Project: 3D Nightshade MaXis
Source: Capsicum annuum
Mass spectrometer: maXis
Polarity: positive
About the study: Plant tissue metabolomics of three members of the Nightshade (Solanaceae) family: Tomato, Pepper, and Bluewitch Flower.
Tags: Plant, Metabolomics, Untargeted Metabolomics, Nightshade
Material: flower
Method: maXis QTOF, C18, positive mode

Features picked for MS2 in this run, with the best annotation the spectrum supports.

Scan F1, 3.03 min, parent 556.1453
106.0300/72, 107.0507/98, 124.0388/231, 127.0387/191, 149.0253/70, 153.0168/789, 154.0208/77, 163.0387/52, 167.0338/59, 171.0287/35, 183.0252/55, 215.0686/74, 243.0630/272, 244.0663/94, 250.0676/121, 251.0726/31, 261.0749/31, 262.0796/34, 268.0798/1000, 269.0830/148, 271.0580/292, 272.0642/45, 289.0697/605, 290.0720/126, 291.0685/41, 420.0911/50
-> C27H26NO12+; most likely C27H25NO12 as [M+H]+. No structure assigned.
Chance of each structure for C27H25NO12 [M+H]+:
- O=C(OCC1OC(Oc2cc(O)c3c(c2)OC(c2ccc(O)cc2)C(O)C3=O)C(O)C(O)C1O)c1cccnc1 (in silico) 0.19
- none of these 0.81
Peak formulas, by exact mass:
- 124.0388 C6H6NO2+
- 127.0387 C6H7O3+
- 153.0168 C7H5O4+
- 163.0387 C9H7O3+
- 167.0338 C8H7O4+
- 215.0686 C13H11O3+
- 243.0630 C14H11O4+
- 268.0798 C12H14NO6+
- 271.0580 C15H11O5+
- 289.0697 C15H13O6+
- 291.0685 C11H15O9+
- 420.0911 C19H18NO10+

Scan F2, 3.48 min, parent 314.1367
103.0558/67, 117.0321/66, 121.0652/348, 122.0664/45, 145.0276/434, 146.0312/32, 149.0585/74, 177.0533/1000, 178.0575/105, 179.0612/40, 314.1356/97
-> Level 2: feruloyltyramine | C18H19NO4 | [M+H]+ | C(CNC(=O)C=Cc1ccc(O)c(OC)c1)c1ccc(O)cc1 Stereochemistry is not determined.
Peak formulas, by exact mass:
- 117.0321 C8H5O+
- 121.0652 C8H9O+ (*CCc1ccc(O)cc1)
- 145.0276 C9H5O2+
- 149.0585 C9H9O2+ (*C=Cc1ccc(O)c(OC)c1)
- 177.0533 C10H9O3+ feruloyl acylium
- 314.1356 C18H20NO4+ precursor

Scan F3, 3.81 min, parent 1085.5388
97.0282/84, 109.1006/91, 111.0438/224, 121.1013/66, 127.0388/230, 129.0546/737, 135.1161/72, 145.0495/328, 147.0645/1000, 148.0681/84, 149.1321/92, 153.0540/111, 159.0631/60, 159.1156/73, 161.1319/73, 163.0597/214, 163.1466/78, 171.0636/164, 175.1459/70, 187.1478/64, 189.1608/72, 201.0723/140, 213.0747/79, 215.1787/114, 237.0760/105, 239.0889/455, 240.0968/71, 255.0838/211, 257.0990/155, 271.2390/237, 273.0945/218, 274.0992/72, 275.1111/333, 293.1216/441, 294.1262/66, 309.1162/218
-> [M+H]+ of C50H84O25. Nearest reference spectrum Capsianoside ii, C(=C)C(C)(CCC=C(C)CCC=C(C)CCC=C(C)COC1OC(C)C(O)C(OC2OC(COC3OC(C)C(O)C(O)C3O)C(O)C(O)C2O)C1O)OC1OC(CO)C(O)C(O)C1OC1OC(CO)C(O)C(O)C1O; the fit is partial, so an isomer is as likely.
Peak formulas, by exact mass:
- 97.0282 C5H5O2+
- 109.1006 C8H13+
- 111.0438 C6H7O2+
- 121.1013 C9H13+
- 127.0388 C6H7O3+
- 129.0546 C6H9O3+
- 135.1161 C10H15+
- 145.0495 C6H9O4+
- 147.0645 C6H11O4+
- 149.1321 C11H17+
- 153.0540 C8H9O3+
- 159.1156 C12H15+
- 161.1319 C12H17+
- 163.0597 C6H11O5+
- 163.1466 C12H19+
- 171.0636 C8H11O4+
- 175.1459 C13H19+
- 213.0747 C10H13O5+
- 215.1787 C16H23+
- 237.0760 C12H13O5+
- 239.0889 C12H15O5+
- 255.0838 C12H15O6+
- 257.0990 C12H17O6+
- 271.2390 C20H31+
- 273.0945 C12H17O7+
- 275.1111 C12H19O7+
- 293.1216 C12H21O8+
- 309.1162 C12H21O9+
